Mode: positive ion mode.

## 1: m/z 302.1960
strong (>30%): 81.070 [C6H9+] 99.081 [C6H11O+] 302.198 [precursor]
medium (5-30%): 85.029 [C4H5O2+] 132.081 [C9H10N+] 159.092 170.060 243.123 [C12H19O5+ loss of C3H9N] 285.123
weak (<5%): 114.055 [C5H8NO2+] 116.071 [C5H10NO2+] 141.091 [C8H13O2+] 145.050 [C6H9O4+] 159.103 [C8H15O3+]
Interpretation: The ion is C15H28NO5+. Retention 3.9 min.

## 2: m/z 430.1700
strong (>30%): 89.060 [C4H9O2+] 99.044 [C5H7O2+] 103.039 [C4H7O3+] 133.086 [C6H13O3+] 141.055 [C7H9O3+] 283.175 285.112 [C17H17O4+] 303.122 [C17H19O5+] 331.118 [C18H19O6+ loss of CH9NO4] 349.129 [C18H21O7+ loss of CH7NO3] 367.140 [C18H23O8+ loss of CH5NO2] 377.123 [C19H21O8+ loss of 2 H2O + NH3] 395.135 [C19H23O9+ loss of H2O + NH3] 413.142
Interpretation: The ion is C19H28NO10+. Retention 3.9 min.

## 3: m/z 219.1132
strong (>30%): 159.092 [C10H11N2+ loss of C2H4O2] 160.076 [C10H10NO+ loss of C2H5NO] 177.102 [C10H13N2O+ loss of C2H2O]
medium (5-30%): 132.081 [C9H10N+ loss of C3H5NO2] 201.102 [C12H13N2O+ loss of H2O] 219.114 [precursor]
weak (<5%): 130.065 132.044 [C8H6NO+ loss of C4H9NO] 201.139
Interpretation: Level 3: related to the [M+H]+ ion of C5:0 Serotonin, CCCCC(=O)NCCc1c[nH]c2ccc(O)cc12, with -C3H6 (-42.0470 Da). Likely C12H14N2O2, observed as [M+H]+. Retention 3.9 min.

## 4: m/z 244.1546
strong (>30%): 125.096 [C8H13O+] 170.118 [C9H16NO2+ loss of C3H6O2]
medium (5-30%): 79.055 [C6H7+] 83.086 [C6H11+] 97.101 [C7H13+] 107.086 [C8H11+] 124.112 [C8H14N+] 126.055 [C6H8NO2+] 135.081 [C9H11O+] 142.123 [C8H16NO+] 152.107 [C9H14NO+ loss of C3H8O3] 153.091 [C9H13O2+ loss of C3H9NO2] 189.112 [C9H17O4+ loss of C3H5N] 212.092
Interpretation: The ion is C12H22NO4+. Retention 3.9 min.

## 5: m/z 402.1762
strong (>30%): 275.128 [C16H19O4+] 303.123 [C17H19O5+ loss of CH9NO4] 321.097 [C16H17O7+ loss of C2H11NO2] 321.133 [C17H21O6+ loss of CH7NO3] 331.118 [C18H19O6+ loss of H9NO3] 339.144 [C17H23O7+ loss of CH5NO2] 349.128 [C18H21O7+ loss of 2 H2O + NH3] 367.101 367.139 [C18H23O8+ loss of H2O + NH3] 385.155 402.182
medium (5-30%): 307.118 [C16H19O6+ loss of C2H9NO3] 339.108 [C16H19O8+ loss of C2H9NO] 349.092
Interpretation: Ion C18H28NO9+, likely [M+NH4]+ of C18H24O9; structure open. Retention 3.9 min.

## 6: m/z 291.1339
strong (>30%): 124.076 [C7H10NO+] 245.129 [C14H17N2O2+ loss of CH2O2] 273.124 [C15H17N2O3+ loss of H2O] 291.133 [precursor]
medium (5-30%): 200.107 [C13H14NO+ loss of C2H5NO3] 217.098 [C12H13N2O2+ loss of C3H6O2] 228.102 [C14H14NO2+ loss of CH5NO2] 246.113 [C14H16NO3+ loss of CH3NO] 247.144 [C14H19N2O2+ loss of CO2] 274.107 [C15H16NO4+ loss of NH3]
weak (<5%): 136.076 [C8H10NO+] 202.123 230.121 259.144
Interpretation: The ion is C15H19N2O4+. Retention 3.9 min.

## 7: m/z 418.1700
strong (>30%): 231.102 273.113 [C16H17O4+] 277.108 [C15H17O5+] 291.123 [C16H19O5+] 305.103 [C16H17O6+] 319.118 [C17H19O6+ loss of CH9NO4] 323.114 [C16H19O7+ loss of C2H9NO3] 337.129 [C17H21O7+ loss of CH7NO3] 347.114 [C18H19O7+ loss of H9NO3] 355.139 [C17H23O8+ loss of CH5NO2] 365.124 [C18H21O8+ loss of 2 H2O + NH3] 383.134 [C18H23O9+ loss of H2O + NH3]
medium (5-30%): 259.096 [C15H15O4+] 365.162
Interpretation: Ion C18H28NO10+, likely [M+NH4]+ of C18H24O10; structure open. Retention 4.0 min.

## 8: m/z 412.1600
strong (>30%): 161.045 [C6H9O5+] 285.112 [C17H17O4+] 313.107 [C18H17O5+ loss of CH9NO4] 313.143 331.118 [C18H19O6+ loss of CH7NO3] 331.154 349.129 [C18H21O7+ loss of CH5NO2] 359.112 [C19H19O7+ loss of 2 H2O + NH3] 359.150 377.124 [C19H21O8+ loss of H2O + NH3] 377.161 394.150 [C19H24NO8+ loss of H2O] 395.130
medium (5-30%): 395.175
Interpretation: The ion is C19H26NO9+. Retention 4.0 min.

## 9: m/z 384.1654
strong (>30%): 285.112 [C17H17O4+ loss of CH9NO4] 303.123 [C17H19O5+ loss of CH7NO3] 321.134 [C17H21O6+ loss of CH5NO2] 331.118 [C18H19O6+ loss of 2 H2O + NH3] 349.129 [C18H21O7+ loss of H2O + NH3] 367.139 [C18H23O8+ loss of NH3]
medium (5-30%): 215.107 [C14H15O2+] 257.118 [C16H17O3+] 275.128 [C16H19O4+] 331.155 349.092 349.166 366.121 366.160
Interpretation: Ion C18H26NO8+, likely [M+NH4]+ of C18H22O8; structure open. Retention 4.0 min.

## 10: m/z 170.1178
strong (>30%): 79.055 [C6H7+ loss of C3H9NO2] 83.086 [C6H11+ loss of C3H5NO2] 97.101 [C7H13+ loss of C2H3NO2] 107.086 [C8H11+ loss of CH5NO2] 124.112 [C8H14N+ loss of CH2O2] 125.096 [C8H13O+ loss of CH3NO] 135.081 [C9H11O+ loss of H2O + NH3] 142.123 [C8H16NO+ loss of CO] 170.118 [precursor]
medium (5-30%): 81.070 [C6H9+ loss of C3H7NO2] 86.060 [C4H8NO+ loss of C5H8O] 93.070 [C7H9+ loss of C2H7NO2] 100.112 [C6H14N+ loss of C3H2O2] 153.091 [C9H13O2+ loss of NH3]
Interpretation: The ion is C9H16NO2+. Retention 4.0 min.

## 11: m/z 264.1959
strong (>30%): 264.196 [precursor]
medium (5-30%): 121.101 [C9H13+]
weak (<5%): 98.097 [C6H12N+] 107.086 [C8H11+] 109.101 [C8H13+] 121.065 [C8H9O+] 124.112 [C8H14N+] 149.096 [C10H13O+] 153.075 167.107 [C10H15O2+ loss of C6H11N] 246.075 246.111 246.151 247.137
Interpretation: The ion is C16H26NO2+. Retention 4.1 min.

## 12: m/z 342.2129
strong (>30%): 87.044 [C4H7O2+] 89.060 [C4H9O2+] 99.044 [C5H7O2+] 133.086 [C6H13O3+] 163.133 [C8H19O3+]
medium (5-30%): 107.070 [C4H11O3+] 117.055 [C5H9O3+] 131.070 [C6H11O3+] 261.113 279.123 289.107 307.118 325.129 325.191
Interpretation: Ion C14H32NO8+, likely [M+NH4]+ of C14H28O8; structure open. Retention 4.2 min.
Candidates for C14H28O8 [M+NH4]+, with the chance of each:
  COC(=O)CCOCCOCCOCCOCCOCCO, p=0.22
  something else, p=0.78

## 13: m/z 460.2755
strong (>30%): 99.044 [C5H7O2+] 428.208
medium (5-30%): 89.060 [C4H9O2+] 117.055 [C5H9O3+] 133.086 [C6H13O3+] 235.120 [C13H17NO3+•] 333.133 347.113 361.128 379.139 389.117 407.131 425.143 447.346
Interpretation: Ion C19H42NO11+, likely [M+NH4]+ of C19H38O11; structure open. Retention 4.2 min.
Candidates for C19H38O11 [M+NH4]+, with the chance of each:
  O=C(O)CCOCCOCCOCCOCCOCCOCCOCCOCCO, p=0.10
  something else, p=0.90

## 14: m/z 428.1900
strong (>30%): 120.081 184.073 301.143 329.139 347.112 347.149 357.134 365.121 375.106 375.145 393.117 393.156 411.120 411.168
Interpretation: No confident match or formula. Retention 4.2 min.

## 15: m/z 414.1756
strong (>30%): 287.128 [C17H19O4+] 315.122 [C18H19O5+ loss of CH9NO4] 333.133 [C18H21O6+ loss of CH7NO3] 343.117 [C19H19O6+ loss of H9NO3] 351.144 [C18H23O7+ loss of CH5NO2] 361.128 [C19H21O7+ loss of 2 H2O + NH3] 379.139 [C19H23O8+ loss of H2O + NH3] 397.150 [C19H25O9+ loss of NH3]
medium (5-30%): 269.117 [C17H17O3+] 273.112 [C16H17O4+] 301.107 [C17H17O5+] 319.117 [C17H19O6+ loss of C2H9NO3] 361.166 379.100
Interpretation: Ion C19H28NO9+, likely [M+NH4]+ of C19H24O9; structure open. Retention 4.2 min.

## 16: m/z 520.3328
strong (>30%): 89.060 [C4H9O2+] 133.086 [C6H13O3+]
medium (5-30%): 87.044 [C4H7O2+] 177.112 [C8H17O4+] 503.306 [C22H47O12+ loss of NH3]
weak (<5%): 131.070 [C6H11O3+] 221.138 [C10H21O5+]
Interpretation: Neutral formula C22H46O12 ([M+NH4]+); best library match undecaethylene glycol, SMILES OCCOCCOCCOCCOCCOCCOCCOCCOCCOCCOCCO. Retention 4.3 min.

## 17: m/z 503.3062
strong (>30%): 89.060 [C4H9O2+] 133.086 [C6H13O3+]
medium (5-30%): 87.044 [C4H7O2+] 177.112 [C8H17O4+]
weak (<5%): 107.070 [C4H11O3+] 131.071 [C6H11O3+] 447.347
Interpretation: undecaethylene glycol, C22H46O12, [M+H]+, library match (level 2). SMILES OCCOCCOCCOCCOCCOCCOCCOCCOCCOCCOCCO. Retention 4.3 min.

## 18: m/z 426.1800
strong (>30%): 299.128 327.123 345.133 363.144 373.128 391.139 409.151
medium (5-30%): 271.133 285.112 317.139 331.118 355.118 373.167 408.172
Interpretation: No annotation. Retention 4.3 min.

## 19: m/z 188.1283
strong (>30%): 111.081 [C7H11O+ loss of C2H7NO2] 125.096 [C8H13O+ loss of CH5NO2] 128.107 [C7H14NO+ loss of C2H4O2] 153.091 [C9H13O2+ loss of H2O + NH3] 156.102 [C8H14NO2+ loss of CH4O]
medium (5-30%): 83.086 [C6H11+] 93.070 [C7H9+ loss of C2H9NO3] 107.086 [C8H11+ loss of CH7NO3] 171.102 [C9H15O3+ loss of NH3] 188.128 [precursor]
weak (<5%): 104.071 111.044 114.091 129.091
Interpretation: The ion is C9H18NO3+. Retention 4.3 min.

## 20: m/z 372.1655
strong (>30%): 139.039 [C7H7O3+] 196.133 [C11H18NO2+] 273.112 [C16H17O4+ loss of CH9NO4] 291.122 [C16H19O5+ loss of CH7NO3] 309.133 [C16H21O6+ loss of CH5NO2] 319.117 [C17H19O6+ loss of 2 H2O + NH3] 337.128 [C17H21O7+ loss of H2O + NH3] 355.139 [C17H23O8+ loss of NH3]
medium (5-30%): 231.101 [C14H15O3+] 245.118 [C15H17O3+] 263.128 [C15H19O4+] 277.107 [C15H17O5+ loss of C2H9NO3] 319.155 337.165
Interpretation: The ion is C17H26NO8+. Retention 4.4 min.

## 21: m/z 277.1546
strong (>30%): 232.133 [C14H18NO2+ loss of CH3NO] 277.155 [precursor]
medium (5-30%): 120.081 [C8H10N+] 127.075 [C7H11O2+] 130.086 [C6H12NO2+] 147.117 [C11H15+] 157.076 [C10H9N2+] 161.133 [C12H17+] 189.128 [C13H17O+ loss of C2H4N2O2] 190.123 [C12H16NO+ loss of C3H5NO2] 204.139 [C13H18NO+ loss of C2H3NO2] 245.129 [C14H17N2O2+ loss of CH4O]
weak (<5%): 148.076 [C9H10NO+] 217.100
Interpretation: Ion C15H21N2O3+, likely [M+H]+ of C15H20N2O3; structure open. Retention 4.4 min.

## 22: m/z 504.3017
strong (>30%): 99.044 [C5H7O2+]
medium (5-30%): 89.060 [C4H9O2+] 117.055 [C5H9O3+] 133.086 [C6H13O3+] 161.081 [C7H13O4+]
weak (<5%): 86.097 120.081 177.113 205.108 387.144 405.157 423.165 447.348 469.267
Interpretation: Ion C21H46NO12+, likely [M+NH4]+ of C21H42O12; structure open. Class: Carboxylic acids and derivatives. Retention 4.4 min.
Candidates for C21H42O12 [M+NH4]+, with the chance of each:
  O=C(O)CCOCCOCCOCCOCCOCCOCCOCCOCCOCCO, p=0.26
  O=C(CCOCCOCCOCCOCCOCCOCCOCCOCCO)OCCO (in silico), p=0.07
  something else, p=0.67

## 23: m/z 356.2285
strong (>30%): 89.060 [C4H9O2+] 127.075 [C7H11O2+] 133.086 [C6H13O3+] 321.191 [C15H29O7+ loss of H2O + NH3]
medium (5-30%): 83.049 [C5H7O+] 101.060 [C5H9O2+] 131.107 [C7H15O2+] 145.086 [C7H13O3+] 177.112 [C8H17O4+] 207.159 [C10H23O4+] 221.138 [C10H21O5+] 303.122 321.132 339.144
Interpretation: Ion C15H34NO8+, likely [M+NH4]+ of C15H30O8; structure open. Retention 4.4 min.

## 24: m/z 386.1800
strong (>30%): 89.060 [C4H9O2+] 127.076 [C7H11O2+] 133.086 [C6H13O3+] 157.086 [C8H13O3+] 287.128 [C17H19O4+ loss of CH9NO4] 305.102 [C16H17O6+ loss of C2H11NO2] 305.138 [C17H21O5+ loss of CH7NO3] 323.112 [C16H19O7+ loss of C2H9NO] 323.149 [C17H23O6+ loss of CH5NO2] 333.133 [C18H21O6+ loss of 2 H2O + NH3] 351.107 351.144 [C18H23O7+ loss of H2O + NH3] 369.155 [C18H25O8+ loss of NH3]
medium (5-30%): 369.117
Interpretation: Ion C18H28NO8+, likely [M+NH4]+ of C18H24O8; structure open. Retention 4.4 min.

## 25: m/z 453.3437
strong (>30%): 209.165 [C12H21N2O+] 322.249 [C18H32N3O2+] 435.333 [C24H43N4O3+ loss of H2O] 453.344 [precursor]
medium (5-30%): 96.081 [C6H10N+] 113.107 [C6H13N2+] 114.091 [C6H12NO+] 226.192 [C12H24N3O+] 228.160 [C12H22NO3+]
weak (<5%): 227.176 [C12H23N2O2+] 339.275 [C18H35N4O2+] 340.260 [C18H34N3O3+] 371.150 417.158
Interpretation: The ion is C24H45N4O4+. Retention 4.4 min.

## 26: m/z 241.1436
strong (>30%): 91.054 [C7H7+] 101.023 [C4H5O3+] 123.117 [C9H15+] 131.086 [C10H11+] 159.081 [C11H11O+ loss of C2H10O3] 223.133 [C13H19O3+ loss of H2O] 241.143 [precursor]
medium (5-30%): 107.086 [C8H11+] 117.070 [C9H9+] 121.065 [C8H9O+] 121.101 [C9H13+] 129.070 [C10H9+] 165.091 [C10H13O2+ loss of C3H8O2] 177.091 [C11H13O2+ loss of C2H8O2]
Interpretation: Ion C13H21O4+, likely [M+H]+ of C13H20O4; structure open. Retention 4.4 min.

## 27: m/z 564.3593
strong (>30%): 89.060 [C4H9O2+] 133.086 [C6H13O3+]
medium (5-30%): 87.044 [C4H7O2+] 177.112 [C8H17O4+] 547.333 [C24H51O13+ loss of NH3]
weak (<5%): 131.070 [C6H11O3+] 175.097 [C8H15O4+] 221.139 [C10H21O5+]
Interpretation: C24H50O13, seen as [M+NH4]+. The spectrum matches dodecaethylene glycol, OCCOCCOCCOCCOCCOCCOCCOCCOCCOCCOCCOCCO (MSI level 2). A positional isomer or stereoisomer could give the same spectrum. Retention 4.4 min.

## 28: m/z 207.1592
strong (>30%): 117.091 [C6H13O2+ loss of C4H10O2] 131.107 [C7H15O2+ loss of C3H8O2]
medium (5-30%): 91.075 [C4H11O2+] 99.081 [C6H11O+] 103.075 [C5H11O2+] 119.086 [C9H11+ loss of CH12O4] 133.102 147.080 149.024 161.096 175.087 189.055 189.090 190.086
Interpretation: Ion C10H23O4+, likely [M+H]+ of C10H22O4; structure open. Class: Organooxygen compounds. Retention 4.5 min.

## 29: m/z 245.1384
strong (>30%): 101.060 [C5H9O2+] 111.044 [C6H7O2+] 129.055 [C6H9O3+] 187.097 [C9H15O4+ loss of C3H6O] 245.139 [precursor]
medium (5-30%): 83.049 [C5H7O+] 95.086 [C7H11+] 115.123 123.080 [C8H11O+] 131.049 [C9H7O+] 136.076 141.091 [C8H13O2+] 147.065 [C6H11O4+ loss of C6H10O] 169.086 [C9H13O3+ loss of C3H8O2]
Interpretation: The ion is C12H21O5+. Retention 4.5 min.

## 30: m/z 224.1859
strong (>30%): 131.107 [C7H15O2+ loss of C3H11NO2] 207.159 [C10H23O4+ loss of NH3]
medium (5-30%): 117.091 [C6H13O2+] 189.149 [C10H21O3+ loss of H2O + NH3]
weak (<5%): 89.060 99.080 175.133 [C9H19O3+ loss of CH7NO]
Interpretation: Ion C10H26NO4+, likely [M+NH4]+ of C10H22O4; structure open. Class: Organooxygen compounds. Retention 4.5 min.
Candidates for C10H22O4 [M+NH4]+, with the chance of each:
  COCC(C)OCC(C)OCC(C)O, p=0.08
  3-[3-(3-methoxypropoxy)propoxy]propan-1-ol, COCCCOCCCOCCCO, p=0.07
  1-[1-(2-methoxypropoxy)propan-2-yloxy]propan-2-ol, COC(C)COCC(C)OCC(C)O, p=0.07
  1-[2-(2-methoxypropoxy)propoxy]propan-2-ol, COC(C)COC(C)COCC(C)O, p=0.03
  something else, p=0.75

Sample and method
Source given for the study: environmental samples
MS platform: Q Exactive
Preparation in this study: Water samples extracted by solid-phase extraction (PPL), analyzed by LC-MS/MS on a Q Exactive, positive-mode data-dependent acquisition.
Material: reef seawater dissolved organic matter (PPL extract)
Extract: solid-phase extraction (PPL)
Setting: coral reef, Moorea
Dataset: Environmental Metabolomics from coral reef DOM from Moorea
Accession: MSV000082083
